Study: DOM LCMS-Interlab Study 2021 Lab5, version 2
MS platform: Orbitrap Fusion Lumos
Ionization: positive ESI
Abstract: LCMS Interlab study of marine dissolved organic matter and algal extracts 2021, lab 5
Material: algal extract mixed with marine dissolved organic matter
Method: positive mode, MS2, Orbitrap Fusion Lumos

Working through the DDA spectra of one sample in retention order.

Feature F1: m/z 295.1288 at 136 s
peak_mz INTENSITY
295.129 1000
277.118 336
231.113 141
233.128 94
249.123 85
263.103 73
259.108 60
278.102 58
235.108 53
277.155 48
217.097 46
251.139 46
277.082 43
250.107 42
Composition C14H19N2O5+; not identified further.
Peak assignments: 217.097 C12H13N2O2+ (C2H6O3 lost) | 231.113 C13H15N2O2+ (CH2O2 + H2O lost) | 233.128 C13H17N2O2+ (CH2O3 lost) | 235.108 C12H15N2O3+ (C2H4O2 lost) | 249.123 C13H17N2O3+ (CH2O2 lost) | 250.107 C13H16NO4+ (CH3NO lost) | 251.139 C13H19N2O3+ (CO2 lost) | 259.108 C14H15N2O3+ (2 H2O lost) | 263.103 C13H15N2O4+ (CH4O lost) | 277.118 C14H17N2O4+ (H2O lost) | 278.102 C14H16NO5+ (NH3 lost) | 295.129 precursor

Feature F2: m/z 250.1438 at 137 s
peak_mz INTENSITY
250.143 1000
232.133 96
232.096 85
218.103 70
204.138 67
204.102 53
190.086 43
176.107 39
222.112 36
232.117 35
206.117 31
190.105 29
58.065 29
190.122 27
Composition C14H20NO3+; not identified further.
Peak assignments: 58.065 C3H8N+ | 176.107 C11H14NO+ (C3H6O2 lost) | 190.086 C11H12NO2+ (C3H8O lost) | 190.122 C12H16NO+ (C2H4O2 lost) | 204.102 C12H14NO2+ (C2H6O lost) | 204.138 C13H18NO+ (CH2O2 lost) | 206.117 C12H16NO2+ (C2H4O lost) | 222.112 C12H16NO3+ (C2H4 lost) | 232.133 C14H18NO2+ (H2O lost) | 250.143 precursor

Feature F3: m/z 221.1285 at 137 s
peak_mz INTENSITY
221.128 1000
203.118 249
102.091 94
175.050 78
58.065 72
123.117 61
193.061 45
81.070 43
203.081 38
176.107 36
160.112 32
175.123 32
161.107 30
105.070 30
Composition C12H17N2O2+; not identified further.
Peak assignments: 58.065 C3H8N+ | 81.070 C6H9+ | 102.091 C5H12NO+ | 105.070 C8H9+ | 123.117 C9H15+ (C3H2N2O2 lost) | 160.112 C11H14N+ (CH3NO2 lost) | 161.107 C10H13N2+ (C2H4O2 lost) | 175.123 C11H15N2+ (CH2O2 lost) | 176.107 C11H14NO+ (CH3NO lost) | 203.118 C12H15N2O+ (H2O lost) | 221.128 precursor

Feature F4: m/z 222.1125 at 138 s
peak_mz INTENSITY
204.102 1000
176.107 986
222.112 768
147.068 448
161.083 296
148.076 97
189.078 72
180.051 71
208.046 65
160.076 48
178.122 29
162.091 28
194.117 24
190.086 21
Composition C12H16NO3+; not identified further.
Peak assignments: 147.068 C9H9NO+• | 148.076 C9H10NO+ (C3H6O2 lost) | 160.076 C10H10NO+ (C2H6O2 lost) | 161.083 C10H11NO+• | 176.107 C11H14NO+ (CH2O2 lost) | 204.102 C12H14NO2+ (H2O lost) | 222.112 precursor

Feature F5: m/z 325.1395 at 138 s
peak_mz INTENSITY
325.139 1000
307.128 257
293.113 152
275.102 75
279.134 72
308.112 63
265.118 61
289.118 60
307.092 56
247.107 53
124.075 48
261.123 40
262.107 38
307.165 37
C15H21N2O6+; most likely C15H20N2O6 as [M+H]+. No structure assigned.
Peak assignments: 124.075 C7H10NO+ | 247.107 C13H15N2O3+ (C2H6O3 lost) | 261.123 C14H17N2O3+ (CH2O2 + H2O lost) | 262.107 C14H16NO4+ (CH5NO2 lost) | 265.118 C13H17N2O4+ (C2H4O2 lost) | 275.102 C14H15N2O4+ (CH6O2 lost) | 279.134 C14H19N2O4+ (CH2O2 lost) | 289.118 C15H17N2O4+ (2 H2O lost) | 293.113 C14H17N2O5+ (CH4O lost) | 307.128 C15H19N2O5+ (H2O lost) | 308.112 C15H18NO6+ (NH3 lost) | 325.139 precursor

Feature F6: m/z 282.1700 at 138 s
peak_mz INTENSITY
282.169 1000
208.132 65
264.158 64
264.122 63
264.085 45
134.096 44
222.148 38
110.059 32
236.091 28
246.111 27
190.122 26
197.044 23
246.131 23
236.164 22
Composition C15H24NO4+; not identified further.
Peak assignments: 110.059 C6H8NO+ | 134.096 C9H12N+ | 190.122 C12H16NO+ (C3H8O3 lost) | 208.132 C12H18NO2+ (C3H6O2 lost) | 222.148 C13H20NO2+ (C2H4O2 lost) | 236.164 C14H22NO2+ (CH2O2 lost) | 264.158 C15H22NO3+ (H2O lost) | 282.169 precursor

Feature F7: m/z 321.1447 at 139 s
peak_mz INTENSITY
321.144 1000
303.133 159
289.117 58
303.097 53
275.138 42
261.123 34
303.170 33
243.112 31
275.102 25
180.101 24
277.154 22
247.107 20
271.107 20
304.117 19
Composition C16H21N2O5+; not identified further.
Peak assignments: 180.101 C10H14NO2+ | 243.112 C14H15N2O2+ (C2H6O3 lost) | 247.107 C13H15N2O3+ (C3H6O2 lost) | 261.123 C14H17N2O3+ (C2H4O2 lost) | 271.107 C15H15N2O3+ (CH6O2 lost) | 275.102 C14H15N2O4+ (C2H6O lost) | 275.138 C15H19N2O3+ (CH2O2 lost) | 277.154 C15H21N2O3+ (CO2 lost) | 289.117 C15H17N2O4+ (CH4O lost) | 303.133 C16H19N2O4+ (H2O lost) | 304.117 C16H18NO5+ (NH3 lost) | 321.144 precursor

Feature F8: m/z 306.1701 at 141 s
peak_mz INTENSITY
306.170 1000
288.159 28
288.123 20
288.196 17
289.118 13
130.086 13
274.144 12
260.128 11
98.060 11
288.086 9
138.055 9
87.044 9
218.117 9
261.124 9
Composition C17H24NO4+; not identified further.
Peak assignments: 87.044 C4H7O2+ | 98.060 C5H8NO+ | 130.086 C6H12NO2+ | 138.055 C7H8NO2+ | 218.117 C13H16NO2+ (C4H8O2 lost) | 260.128 C15H18NO3+ (C2H6O lost) | 274.144 C16H20NO3+ (CH4O lost) | 288.159 C17H22NO3+ (H2O lost) | 306.170 precursor

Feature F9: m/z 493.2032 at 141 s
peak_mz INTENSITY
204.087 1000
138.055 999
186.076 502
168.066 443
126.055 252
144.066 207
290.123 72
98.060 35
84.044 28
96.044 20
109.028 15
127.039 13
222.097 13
C20H33N2O12+; most likely C20H32N2O12 as [M+H]+. No structure assigned. Class: Organooxygen compounds.
Peak assignments: 126.055 C6H8NO2+ | 138.055 C7H8NO2+ | 144.066 C6H10NO3+ | 168.066 C8H10NO3+ | 186.076 C8H12NO4+ | 204.087 C8H14NO5+ | 290.123 C12H20NO7+

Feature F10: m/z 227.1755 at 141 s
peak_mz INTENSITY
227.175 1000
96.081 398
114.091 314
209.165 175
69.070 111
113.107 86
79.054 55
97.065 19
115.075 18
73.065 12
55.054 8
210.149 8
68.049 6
Composition C12H23N2O2+; not identified further.
Peak assignments: 69.070 C5H9+ | 79.054 C6H7+ | 96.081 C6H10N+ | 97.065 C6H9O+ | 113.107 C6H13N2+ | 114.091 C6H12NO+ | 115.075 C6H11O2+ | 209.165 C12H21N2O+ (H2O lost) | 227.175 precursor

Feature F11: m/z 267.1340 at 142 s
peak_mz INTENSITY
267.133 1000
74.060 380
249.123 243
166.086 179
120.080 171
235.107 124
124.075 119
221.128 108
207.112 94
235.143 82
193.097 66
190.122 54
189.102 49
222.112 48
Composition C13H19N2O4+; not identified further. Class: Carboxylic acids and derivatives.
Peak assignments: 74.060 C3H8NO+ | 120.080 C8H10N+ | 124.075 C7H10NO+ | 166.086 C9H12NO2+ | 189.102 C11H13N2O+ (C2H6O3 lost) | 190.122 C12H16NO+ (CH3NO3 lost) | 193.097 C10H13N2O2+ (C3H6O2 lost) | 207.112 C11H15N2O2+ (C2H4O2 lost) | 221.128 C12H17N2O2+ (CH2O2 lost) | 222.112 C12H16NO3+ (CH3NO lost) | 235.107 C12H15N2O3+ (CH4O lost) | 249.123 C13H17N2O3+ (H2O lost) | 267.133 precursor

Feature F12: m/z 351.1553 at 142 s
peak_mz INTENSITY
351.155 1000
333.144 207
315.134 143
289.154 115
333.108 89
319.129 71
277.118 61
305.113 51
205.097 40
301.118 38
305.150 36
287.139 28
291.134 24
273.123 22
C17H23N2O6+; most likely C17H22N2O6 as [M+H]+. No structure assigned.
Peak assignments: 205.097 C11H13N2O2+ | 273.123 C15H17N2O3+ (C2H6O3 lost) | 277.118 C14H17N2O4+ (C3H6O2 lost) | 287.139 C16H19N2O3+ (CH2O2 + H2O lost) | 289.154 C16H21N2O3+ (CH2O3 lost) | 291.134 C15H19N2O4+ (C2H4O2 lost) | 301.118 C16H17N2O4+ (CH6O2 lost) | 305.113 C15H17N2O5+ (C2H6O lost) | 305.150 C16H21N2O4+ (CH2O2 lost) | 315.134 C17H19N2O4+ (2 H2O lost) | 319.129 C16H19N2O5+ (CH4O lost) | 333.144 C17H21N2O5+ (H2O lost) | 351.155 precursor
